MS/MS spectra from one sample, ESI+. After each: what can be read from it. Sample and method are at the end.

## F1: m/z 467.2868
70.065 -> 34 = C4H8N+
86.096 -> 23 = C5H12N+
116.070 -> 14 = C5H10NO2+
120.081 -> 5 = C8H10N+
205.097 -> 4 = C11H13N2O2+
213.124 -> 100 = C10H17N2O3+
What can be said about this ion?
Likely formula C23H38N4O6 ([M+H]+, ion C23H39N4O6+). Class: Polypeptides. Estimated probability 0.97. tR 4.7 min.

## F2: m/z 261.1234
68.049 -> 15 = C4H6N+
70.065 -> 33 = C4H8N+
84.044 -> 11 = C4H6NO+
86.060 -> 35 = C4H8NO+
86.096 -> 10 = C5H12N+
88.112 -> 11
89.115 -> 5
98.060 -> 19 = C5H8NO+
107.049 -> 16 = C7H7O+
114.055 -> 15 = C5H8NO2+
120.081 -> 100 = C8H10N+
130.050 -> 6 = C5H8NO3+
136.076 -> 31 = C8H10NO+
149.022 -> 6
155.080 -> 5 = C7H11N2O2+
170.068 -> 6
187.123 -> 5 = C12H15N2+ (loss of C2H2O3)
261.127 -> 10
What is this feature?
Likely formula C14H16N2O3 ([M+H]+, ion C14H17N2O3+). Class: Carboxylic acids and derivatives. Estimated probability 0.92. tR 4.4 min.
Candidates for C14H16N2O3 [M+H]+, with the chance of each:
0.30 cyclo(Phe-4-Hyp), O=C1C(Cc2ccccc2)N=C(O)C2CC(O)CN12
0.27 cyclo(tyrosyl-prolyl), O=C1NC(Cc2ccc(O)cc2)C(=O)N2CCCC12
0.09 cyclo(-L-Phe-D-6-Hyp), O=C1C(Cc2ccccc2)N=C(O)C2(O)CCCN12
0.03 O=C1NC(Cc2ccccc2)C(=O)N2CCC(O)C12
0.31 not listed

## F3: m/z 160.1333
55.054 -> 100 = C4H7+
55.934 -> 10
56.935 -> 6
59.049 -> 6 = C3H7O+
60.044 -> 29 = C2H6NO+
72.937 -> 5
83.085 -> 22 = C6H11+ (loss of C2H7NO2)
100.112 -> 22 = C6H14N+ (loss of C2H4O2)
118.123 -> 46 = C6H16NO+ (loss of C2H2O)
Which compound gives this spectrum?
The ion is C8H18NO2+. Estimated probability 1.00. tR 3.5 min.

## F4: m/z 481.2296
70.065 -> 8 = C4H8N+
72.081 -> 9 = C4H10N+
84.080 -> 8 = C5H10N+
86.096 -> 5 = C5H12N+
118.087 -> 5 = C5H12NO2+
120.081 -> 100 = C8H10N+
126.055 -> 7 = C6H8NO2+
171.076 -> 9 = C7H11N2O3+
189.087 -> 30 = C7H13N2O4+
211.106 -> 6
214.862 -> 5
217.082 -> 23 = C8H13N2O5+
265.155 -> 40 = C14H21N2O3+
287.139 -> 6 = C16H19N2O3+
311.122 -> 10 = C14H19N2O6+
384.189 -> 8
481.237 -> 9
What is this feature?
Likely formula C22H32N4O8 ([M+H]+, ion C22H33N4O8+). Class: Polypeptides. Estimated probability 0.99. tR 3.5 min.

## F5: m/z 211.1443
55.054 -> 8 = C4H7+
69.070 -> 6 = C5H9+
70.065 -> 100 = C4H8N+
72.081 -> 30 = C4H10N+
84.081 -> 18 = C5H10N+
86.096 -> 28 = C5H12N+
116.070 -> 7 = C5H10NO2+ (loss of C6H9N)
160.006 -> 30
What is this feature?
The ion is C11H19N2O2+. Class: Carboxylic acids and derivatives. Estimated probability 1.00. tR 4.0 min.
Candidates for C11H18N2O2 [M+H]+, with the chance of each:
0.30 Cyclo(proline-leucine), CC(C)CC1NC(=O)C2CCCN2C1=O
0.70 not listed

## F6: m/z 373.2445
70.065 -> 4 = C4H8N+
84.044 -> 9 = C4H6NO+
86.096 -> 100 = C5H12N+
87.100 -> 16
102.055 -> 8 = C4H8NO2+
132.102 -> 15 = C6H14NO2+
143.118 -> 5 = C7H15N2O+
157.133 -> 23 = C8H17N2O+
158.137 -> 18
189.123 -> 5 = C8H17N2O3+
197.129 -> 15 = C10H17N2O2+
215.139 -> 26 = C10H19N2O3+
243.134 -> 11 = C11H19N2O4+
Best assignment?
Likely formula C17H32N4O5 ([M+H]+, ion C17H33N4O5+). Class: Polypeptides. Estimated probability 0.95. tR 4.0 min.

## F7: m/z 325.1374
70.065 -> 6 = C4H8N+
152.031 -> 4 = C5H7NNaO3+
194.042 -> 15 = C7H9NNaO4+
212.053 -> 100 = C7H11NNaO5+
325.138 -> 20 = precursor
Identity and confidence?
Likely formula C13H22N2O6 ([M+Na]+, ion C13H22N2NaO6+). Class: Carboxylic acids and derivatives. Estimated probability 0.99. tR 3.5 min.

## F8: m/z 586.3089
86.096 -> 8 = C5H12N+
88.039 -> 4 = C3H6NO2+
185.092 -> 13 = C8H13N2O3+
197.128 -> 14 = C10H17N2O2+
213.087 -> 7 = C9H13N2O4+
215.139 -> 8 = C10H19N2O3+
225.124 -> 4 = C11H17N2O3+
229.155 -> 100 = C11H21N2O3+
340.151 -> 5 = C15H22N3O6+
344.182 -> 21 = C15H26N3O6+
Annotation?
Likely formula C26H43N5O10 ([M+H]+, ion C26H44N5O10+). Class: Polypeptides. Estimated probability 0.99. tR 4.1 min.

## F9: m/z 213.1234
55.054 -> 8 = C4H7+
70.065 -> 100 = C4H8N+
72.081 -> 69 = C4H10N+
84.081 -> 19 = C5H10N+
86.096 -> 35 = C5H12N+
116.070 -> 7 = C5H10NO2+ (loss of C5H7NO)
140.143 -> 7
168.139 -> 4
Best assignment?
The ion is C10H17N2O3+. Class: Carboxylic acids and derivatives. Estimated probability 1.00. tR 4.2 min.

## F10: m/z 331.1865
70.065 -> 6 = C4H8N+
84.044 -> 6 = C4H6NO+
84.081 -> 4 = C5H10N+
86.096 -> 12 = C5H12N+
88.075 -> 8 = C4H10NO+
126.091 -> 28 = C7H12NO+
134.096 -> 6 = C9H12N+
154.086 -> 100 = C8H12NO2+
172.097 -> 22 = C8H14NO3+
Identity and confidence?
Likely formula C15H26N2O6 ([M+H]+, ion C15H27N2O6+). Class: Carboxylic acids and derivatives. Estimated probability 0.96. tR 3.3 min.

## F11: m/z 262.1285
57.033 -> 8 = C3H5O+
58.025 -> 5
70.065 -> 11 = C4H8N+
84.044 -> 7 = C4H6NO+
84.081 -> 7 = C5H10N+
85.028 -> 45 = C4H5O2+
86.060 -> 11 = C4H8NO+
86.096 -> 100 = C5H12N+
87.100 -> 8
93.102 -> 6
120.081 -> 12 = C8H10N+
121.084 -> 11
132.102 -> 20 = C6H14NO2+
132.957 -> 6
Identity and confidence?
Likely formula C11H19NO6 ([M+H]+, ion C11H20NO6+). Class: Carboxylic acids and derivatives. Estimated probability 0.97. tR 3.6 min.
Candidates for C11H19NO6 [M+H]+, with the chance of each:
0.15 CC(C)CC(NC(=O)CCC(O)C(=O)O)C(=O)O (in silico)
0.85 not listed

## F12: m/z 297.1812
111.091 -> 11 = C6H11N2+
137.107 -> 19 = C8H13N2+
163.157 -> 5
167.082 -> 5 = C8H11N2O2+
183.113 -> 82 = C9H15N2O2+
218.750 -> 6
251.176 -> 9
297.182 -> 100 = precursor
Best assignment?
The ion is C15H25N2O4+. Estimated probability 0.99. tR 4.1 min.

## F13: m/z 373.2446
70.065 -> 6 = C4H8N+
75.055 -> 9 = C2H7N2O+
86.096 -> 100 = C5H12N+
132.102 -> 32 = C6H14NO2+
143.118 -> 76 = C7H15N2O+
157.133 -> 65 = C8H17N2O+
171.113 -> 12 = C8H15N2O2+
185.129 -> 9 = C9H17N2O2+
189.124 -> 12 = C8H17N2O3+
203.139 -> 17 = C9H19N2O3+
214.144 -> 7 = C11H20NO3+
242.149 -> 4 = C11H20N3O3+
Identity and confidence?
Likely formula C17H32N4O5 ([M+H]+, ion C17H33N4O5+). Estimated probability 0.96. tR 4.1 min.

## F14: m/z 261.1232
56.049 -> 8 = C3H6N+
68.049 -> 17 = C4H6N+
70.065 -> 42 = C4H8N+
86.060 -> 26 = C4H8NO+
86.096 -> 7 = C5H12N+
91.054 -> 6 = C7H7+
98.060 -> 12 = C5H8NO+
102.055 -> 7 = C4H8NO2+
107.049 -> 19 = C7H7O+
114.055 -> 16 = C5H8NO2+
120.081 -> 100 = C8H10N+
136.076 -> 32 = C8H10NO+
160.075 -> 7 = C10H10NO+
172.076 -> 17 = C11H10NO+ (loss of C3H7NO2)
174.091 -> 9 = C11H12NO+ (loss of C3H5NO2)
198.091 -> 7 = C13H12NO+ (loss of CH5NO2)
226.087 -> 5 = C14H12NO2+ (loss of H2O + NH3)
261.125 -> 5 = precursor
What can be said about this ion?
Likely formula C14H16N2O3 ([M+H]+, ion C14H17N2O3+). Class: Carboxylic acids and derivatives. Estimated probability 0.91. tR 4.0 min.
Candidates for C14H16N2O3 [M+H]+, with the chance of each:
0.30 cyclo(Phe-4-Hyp), O=C1C(Cc2ccccc2)N=C(O)C2CC(O)CN12
0.27 cyclo(tyrosyl-prolyl), O=C1NC(Cc2ccc(O)cc2)C(=O)N2CCCC12
0.09 cyclo(-L-Phe-D-6-Hyp), O=C1C(Cc2ccccc2)N=C(O)C2(O)CCCN12
0.03 O=C1NC(Cc2ccccc2)C(=O)N2CCC(O)C12
0.31 not listed

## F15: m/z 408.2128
84.044 -> 7 = C4H6NO+
86.060 -> 4 = C4H8NO+
86.096 -> 42 = C5H12N+
120.081 -> 100 = C8H10N+
130.050 -> 7 = C5H8NO3+
132.102 -> 42 = C6H14NO2+
198.113 -> 11 = C10H16NO3+
244.119 -> 10
261.145 -> 43 = C11H21N2O5+
277.119 -> 7 = C14H17N2O4+
408.215 -> 4 = precursor
What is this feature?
Likely formula C20H29N3O6 ([M+H]+, ion C20H30N3O6+). Class: Carboxylic acids and derivatives. Estimated probability 1.00. tR 4.0 min.
Candidates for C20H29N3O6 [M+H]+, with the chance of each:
0.16 CC(C)CC(NC(=O)CCC(NC(=O)C(N)Cc1ccccc1)C(=O)O)C(=O)O (in silico)
0.84 not listed

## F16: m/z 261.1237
65.038 -> 5 = C5H5+
68.049 -> 20 = C4H6N+
70.065 -> 42 = C4H8N+
84.044 -> 4 = C4H6NO+
86.060 -> 34 = C4H8NO+
86.096 -> 15 = C5H12N+
91.054 -> 7 = C7H7+
98.060 -> 11 = C5H8NO+
107.049 -> 24 = C7H7O+
114.055 -> 17 = C5H8NO2+
120.081 -> 100 = C8H10N+
136.076 -> 32 = C8H10NO+
170.069 -> 5
170.096 -> 5 = C12H12N+ (loss of C2H5NO3)
215.117 -> 4 = C13H15N2O+ (loss of CH2O2)
261.126 -> 8 = precursor
Best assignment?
The ion is C14H17N2O3+. Class: Carboxylic acids and derivatives. Estimated probability 1.00. tR 3.9 min.

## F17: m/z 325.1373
70.065 -> 5 = C4H8N+
120.081 -> 4 = C8H10N+
154.084 -> 5 = C6H13NNaO2+
194.042 -> 20 = C7H9NNaO4+
212.053 -> 100 = C7H11NNaO5+
325.137 -> 27 = precursor
Which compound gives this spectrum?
Likely formula C13H22N2O6 ([M+Na]+, ion C13H22N2NaO6+). Class: Carboxylic acids and derivatives. Estimated probability 0.98. tR 3.6 min.

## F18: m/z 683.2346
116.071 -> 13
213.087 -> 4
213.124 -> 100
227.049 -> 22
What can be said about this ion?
Not annotated. tR 3.6 min.

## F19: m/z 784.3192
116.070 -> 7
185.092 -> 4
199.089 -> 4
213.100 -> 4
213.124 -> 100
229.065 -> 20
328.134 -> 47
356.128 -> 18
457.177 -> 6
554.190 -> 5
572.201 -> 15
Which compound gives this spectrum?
Not annotated. tR 3.7 min.

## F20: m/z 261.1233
68.049 -> 21 = C4H6N+
70.065 -> 40 = C4H8N+
86.060 -> 37 = C4H8NO+
86.096 -> 6 = C5H12N+
98.060 -> 9 = C5H8NO+
107.049 -> 19 = C7H7O+
114.055 -> 13 = C5H8NO2+
120.081 -> 100 = C8H10N+
134.096 -> 13 = C9H12N+
136.076 -> 33 = C8H10NO+
149.024 -> 4 = C8H5O3+
261.126 -> 5 = precursor
What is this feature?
The ion is C14H17N2O3+. Class: Carboxylic acids and derivatives. Estimated probability 1.00. tR 4.6 min.

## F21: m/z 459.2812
70.065 -> 11 = C4H8N+
72.080 -> 42 = C4H10N+
86.096 -> 88 = C5H12N+
132.101 -> 10 = C6H14NO2+
185.165 -> 100 = C10H21N2O+
187.108 -> 5 = C8H15N2O3+
201.123 -> 21 = C9H17N2O3+
213.160 -> 27 = C11H21N2O2+
215.103 -> 6 = C9H15N2O4+
215.140 -> 5
229.119 -> 5 = C10H17N2O4+
247.129 -> 33 = C10H19N2O5+
328.188 -> 10
Identity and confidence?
Likely formula C21H38N4O7 ([M+H]+, ion C21H39N4O7+). Class: Polypeptides. Estimated probability 0.94. tR 4.2 min.

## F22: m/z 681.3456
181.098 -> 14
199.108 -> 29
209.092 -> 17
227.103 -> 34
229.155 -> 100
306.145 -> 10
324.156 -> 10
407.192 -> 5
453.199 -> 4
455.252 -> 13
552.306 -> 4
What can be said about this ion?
Unknown. tR 3.5 min.

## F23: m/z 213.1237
70.065 -> 100 = C4H8N+
72.080 -> 5 = C4H10N+
84.081 -> 72 = C5H10N+
99.055 -> 9 = C4H7N2O+
116.070 -> 8 = C5H10NO2+ (loss of C5H7NO)
126.091 -> 14 = C7H12NO+ (loss of C3H5NO2)
What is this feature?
Likely formula C10H16N2O3 ([M+H]+, ion C10H17N2O3+). Class: Carboxylic acids and derivatives. Estimated probability 0.75. tR 3.8 min.

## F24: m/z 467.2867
70.065 -> 40 = C4H8N+
86.096 -> 26 = C5H12N+
116.070 -> 14 = C5H10NO2+
207.089 -> 5
213.123 -> 100 = C10H17N2O3+
320.171 -> 4
What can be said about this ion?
Likely formula C23H38N4O6 ([M+H]+, ion C23H39N4O6+). Class: Polypeptides. Estimated probability 0.97. tR 4.6 min.

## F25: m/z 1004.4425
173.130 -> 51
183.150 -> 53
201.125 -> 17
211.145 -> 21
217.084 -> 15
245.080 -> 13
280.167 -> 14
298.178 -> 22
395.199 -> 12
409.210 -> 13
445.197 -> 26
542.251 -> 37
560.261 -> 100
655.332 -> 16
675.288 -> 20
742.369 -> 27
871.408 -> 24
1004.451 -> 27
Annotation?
Not annotated. tR 4.1 min.

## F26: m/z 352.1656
120.081 -> 100 = C8H10N+ phenylalanine immonium
134.096 -> 7
146.060 -> 10 = C9H8NO+
188.071 -> 56 = C11H10NO2+ from *C(Cc1c[nH]c2ccccc12)C(=O)O
205.098 -> 11 = C11H13N2O2+ from *NC(Cc1c[nH]c2ccccc12)C(=O)O
What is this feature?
Level 2: H-phe-trp-oh | C20H21N3O3 | [M+H]+ | NC(Cc1ccccc1)C(=O)NC(Cc1c[nH]c2ccccc12)C(=O)O A positional isomer or stereoisomer could give the same spectrum. Belongs to Organic acids and derivatives > Carboxylic acids and derivatives. tR 4.5 min.

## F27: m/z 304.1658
72.080 -> 100 = C4H10N+
146.060 -> 17 = C9H8NO+
159.092 -> 4 = C10H11N2+
188.071 -> 73 = C11H10NO2+
205.097 -> 14 = C11H13N2O2+ (loss of C5H9NO)
Annotation?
Tentative: Val-trp (C16H21N3O3, [M+H]+), CC(C)C(N)C(=O)NC(Cc1c[nH]c2ccccc12)C(=O)O, or a close isomer. (Organic acids and derivatives > Carboxylic acids and derivatives). tR 3.5 min.

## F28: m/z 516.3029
70.065 -> 42 = C4H8N+
72.080 -> 62 = C4H10N+
86.096 -> 32 = C5H12N+
132.102 -> 12 = C6H14NO2+
134.097 -> 6 = C9H12N+
159.076 -> 25 = C6H11N2O3+
159.113 -> 24 = C7H15N2O2+
171.149 -> 53 = C9H19N2O+
187.071 -> 18 = C7H11N2O4+
187.108 -> 11 = C8H15N2O3+
199.144 -> 16 = C10H19N2O2+
203.139 -> 6 = C9H19N2O3+
215.102 -> 6 = C9H15N2O4+
217.118 -> 100 = C9H17N2O4+
314.171 -> 27 = C14H24N3O5+
318.166 -> 7 = C13H24N3O6+
330.202 -> 7 = C15H28N3O5+
385.210 -> 8
Identity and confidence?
Likely formula C23H41N5O8 ([M+H]+, ion C23H42N5O8+). Class: Carboxylic acids and derivatives. Estimated probability 0.95. tR 3.5 min.

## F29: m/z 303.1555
69.070 -> 6 = C5H9+
84.044 -> 41 = C4H6NO+
86.096 -> 88 = C5H12N+
130.050 -> 100 = C5H8NO3+
132.102 -> 15 = C6H14NO2+
152.107 -> 5 = C9H14NO+
170.118 -> 12 = C9H16NO2+
198.112 -> 18 = C10H16NO3+
What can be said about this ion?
Likely formula C13H22N2O6 ([M+H]+, ion C13H23N2O6+). Class: Carboxylic acids and derivatives. Estimated probability 1.00. tR 3.5 min.
Candidates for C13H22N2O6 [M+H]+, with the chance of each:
0.19 CC(=O)NC(CCC(=O)NC(CC(C)C)C(=O)O)C(=O)O (in silico)
0.81 not listed

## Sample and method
Sample origin: Amycolatopsis japonicum
Acquired on: Orbitrap ID-X
Preparation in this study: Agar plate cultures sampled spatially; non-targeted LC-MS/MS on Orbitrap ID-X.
Setting: agar plate
Genotype: EDDS gene deletion mutant
Dataset: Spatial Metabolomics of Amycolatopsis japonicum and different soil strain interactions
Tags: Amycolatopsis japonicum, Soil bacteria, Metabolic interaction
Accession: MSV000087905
